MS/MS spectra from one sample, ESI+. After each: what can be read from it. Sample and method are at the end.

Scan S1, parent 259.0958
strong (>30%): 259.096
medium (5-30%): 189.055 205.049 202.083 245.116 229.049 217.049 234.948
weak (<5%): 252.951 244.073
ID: The ion is C15H15O4+. Confidence 0.95. Elutes at 380 s.
Peaks:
259.096 precursor
244.073 C14H12O4+•
229.049 C13H9O4+
217.049 C12H9O4+
205.049 C11H9O4+
189.055 C11H9O3+
Ranked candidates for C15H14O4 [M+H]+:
0.32 Ptaeroxylin, CC1=CCc2c(cc3oc(C)cc(=O)c3c2O)OC1
0.68 something else

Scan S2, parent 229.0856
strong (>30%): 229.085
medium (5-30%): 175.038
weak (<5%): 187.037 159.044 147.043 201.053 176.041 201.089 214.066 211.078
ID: The ion is C14H13O3+. Class: Coumarins and derivatives. Confidence 1.00. Elutes at 389 s.
Peaks:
229.085 precursor
201.053 C12H9O3+
175.038 C10H7O3+
159.044 C10H7O2+
147.043 C9H7O2+
Ranked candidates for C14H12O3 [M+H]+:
0.08 2-prop-1-en-2-yl-2,3-dihydrofuro[2,3-g]chromen-6-one, C=C(C)C1Cc2cc3oc(=O)ccc3cc2O1
0.05 angenomalin, C=C(C)C1Cc2c(ccc3ccc(=O)oc23)O1
0.87 something else

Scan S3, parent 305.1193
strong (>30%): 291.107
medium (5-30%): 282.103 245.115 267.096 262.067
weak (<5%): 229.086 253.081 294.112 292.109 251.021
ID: Not annotated. Elutes at 400 s.

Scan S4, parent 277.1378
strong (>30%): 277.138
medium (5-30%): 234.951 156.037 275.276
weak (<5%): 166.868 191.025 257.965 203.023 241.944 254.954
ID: Not annotated. Elutes at 413 s.

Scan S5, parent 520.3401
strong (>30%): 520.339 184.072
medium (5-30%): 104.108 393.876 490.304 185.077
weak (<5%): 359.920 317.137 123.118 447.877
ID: Lipid: LPC 18:2 (C26H50NO7P, [M+H]+). Elutes at 420 s.
Peaks:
520.339 precursor
184.072 C5H15NO4P+
104.108 C5H14NO+

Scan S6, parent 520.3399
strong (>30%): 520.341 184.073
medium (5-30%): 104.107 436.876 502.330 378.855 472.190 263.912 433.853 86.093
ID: lysophosphatidylcholine; LPC 18:2; C26H50NO7P; [M+H]+. Elutes at 420 s.
Peaks:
520.341 precursor
502.330 C26H49NO6P+
184.073 C5H15NO4P+
104.107 C5H14NO+

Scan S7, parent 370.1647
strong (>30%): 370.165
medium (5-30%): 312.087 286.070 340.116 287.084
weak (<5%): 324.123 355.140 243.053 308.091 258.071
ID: The ion is C21H24NO5+. Confidence 0.93. Elutes at 439 s.
Peaks:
370.165 precursor
355.140 C20H21NO5+•
324.123 C19H18NO4+
312.087 C17H14NO5+
308.091 C18H14NO4+
286.070 C15H12NO5+
243.053 C13H9NO4+•

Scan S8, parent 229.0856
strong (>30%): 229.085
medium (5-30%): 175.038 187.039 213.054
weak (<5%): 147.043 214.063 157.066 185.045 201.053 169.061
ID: Likely formula C14H12O3 ([M+H]+, ion C14H13O3+). Confidence 0.90. Elutes at 459 s.
Peaks:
229.085 precursor
213.054 C13H9O3+
187.039 C11H7O3+
175.038 C10H7O3+
147.043 C9H7O2+
Ranked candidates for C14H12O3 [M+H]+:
0.18 Seselin, CC1(C)C=Cc2c(ccc3ccc(=O)oc23)O1
0.11 Xanthyletin, CC1(C)C=Cc2cc3ccc(=O)oc3cc2O1
0.71 something else

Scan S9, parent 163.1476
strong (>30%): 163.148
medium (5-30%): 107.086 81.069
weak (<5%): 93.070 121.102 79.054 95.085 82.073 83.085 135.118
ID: The ion is C12H19+. Confidence 1.00. Elutes at 478 s.
Peaks:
163.148 precursor
107.086 C8H11+
95.085 C7H11+
93.070 C7H9+
83.085 C6H11+
81.069 C6H9+
79.054 C6H7+

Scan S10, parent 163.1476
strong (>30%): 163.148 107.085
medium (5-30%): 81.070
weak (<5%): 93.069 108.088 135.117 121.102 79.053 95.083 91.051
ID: The ion is C12H19+. Confidence 1.00. Elutes at 481 s.
Peaks:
163.148 precursor
135.117 C10H15+
121.102 C9H13+
107.085 C8H11+
93.069 C7H9+
81.070 C6H9+
79.053 C6H7+

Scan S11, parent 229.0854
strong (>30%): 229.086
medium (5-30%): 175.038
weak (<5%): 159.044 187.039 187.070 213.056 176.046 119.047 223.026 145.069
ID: The ion is C14H13O3+. Confidence 0.91. Elutes at 546 s.
Peaks:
229.086 precursor
187.039 C11H7O3+
176.046 C10H8O3+•
175.038 C10H7O3+
159.044 C10H7O2+
Ranked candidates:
0.18 Marmesin, CC(C)(O)C1Cc2cc3ccc(=O)oc3cc2O1 as [M+H-H2O]+
0.08 2-prop-1-en-2-yl-2,3-dihydrofuro[2,3-g]chromen-6-one, C=C(C)C1Cc2cc3oc(=O)ccc3cc2O1 as [M+H]+
0.06 Aegelinol, CC1(C)Oc2cc3oc(=O)ccc3cc2CC1O as [M+H-H2O]+
0.68 something else

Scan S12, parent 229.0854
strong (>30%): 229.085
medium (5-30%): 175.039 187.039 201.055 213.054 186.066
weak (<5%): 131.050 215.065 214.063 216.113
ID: The ion is C14H13O3+. Class: Coumarins and derivatives. Confidence 1.00. Elutes at 551 s.
Peaks:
229.085 precursor
213.054 C13H9O3+
187.039 C11H7O3+
175.039 C10H7O3+
131.050 C9H7O+
Ranked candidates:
0.19 angenomalin, C=C(C)C1Cc2c(ccc3ccc(=O)oc23)O1 as [M+H]+
0.09 2-prop-1-en-2-yl-2,3-dihydrofuro[2,3-g]chromen-6-one, C=C(C)C1Cc2cc3oc(=O)ccc3cc2O1 as [M+H]+
0.07 Marmesin, CC(C)(O)C1Cc2cc3ccc(=O)oc3cc2O1 as [M+H-H2O]+
0.05 Aegelinol, CC1(C)Oc2cc3oc(=O)ccc3cc2CC1O as [M+H-H2O]+
0.60 something else

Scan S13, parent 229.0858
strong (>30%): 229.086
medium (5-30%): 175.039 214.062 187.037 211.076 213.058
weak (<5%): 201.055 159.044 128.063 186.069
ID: The ion is C14H13O3+. Confidence 1.00. Elutes at 571 s.
Peaks:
229.086 precursor
214.062 C13H10O3+•
211.076 C14H11O2+
201.055 C12H9O3+
175.039 C10H7O3+
159.044 C10H7O2+
Ranked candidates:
0.25 Seselin, CC1(C)C=Cc2c(ccc3ccc(=O)oc23)O1 as [M+H]+
0.09 Marmesin, CC(C)(O)C1Cc2cc3ccc(=O)oc3cc2O1 as [M+H-H2O]+
0.07 2,2-dimethylpyrano[2,3-b]chromen-5-one, CC1(C)C=Cc2c(oc3ccccc3c2=O)O1 as [M+H]+
0.04 angenomalin, C=C(C)C1Cc2c(ccc3ccc(=O)oc23)O1 as [M+H]+
0.03 CC1(C)C=Cc2oc(=O)c3ccccc3c2O1 as [M+H]+ (in silico)
0.52 something else

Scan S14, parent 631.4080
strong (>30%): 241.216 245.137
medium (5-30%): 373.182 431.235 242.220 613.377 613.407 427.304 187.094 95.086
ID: Unknown. Elutes at 602 s.

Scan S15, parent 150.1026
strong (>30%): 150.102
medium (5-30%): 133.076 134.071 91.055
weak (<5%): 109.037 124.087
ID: Likely formula C8H11N3 ([M+H]+, ion C8H12N3+). Confidence 0.91. Elutes at 877 s.
Peaks:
150.102 precursor
134.071 C7H8N3+
133.076 C8H9N2+
124.087 C6H10N3+
91.055 C7H7+
Ranked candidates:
0.08 1,2,3,4-tetrahydrocinnolin-3-amine, NC1Cc2ccccc2NN1 as [M+H]+
0.04 5-methyl-1,3-dihydropyrrolo[3,4-c]pyridin-5-ium-2-amine, C[n+]1ccc2c(c1)CN(N)C2 as [M]+
0.88 something else

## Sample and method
Species: Citrus sinensis
Mass spectrometer: maXis 4G
Preparation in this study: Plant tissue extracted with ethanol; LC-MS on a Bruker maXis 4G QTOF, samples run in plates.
This injection: material: Leaf; genotype: rootstock: Sour Orange; strain: Parson Brown; health: Survivor; hlb disease rating: 1.5
Dataset: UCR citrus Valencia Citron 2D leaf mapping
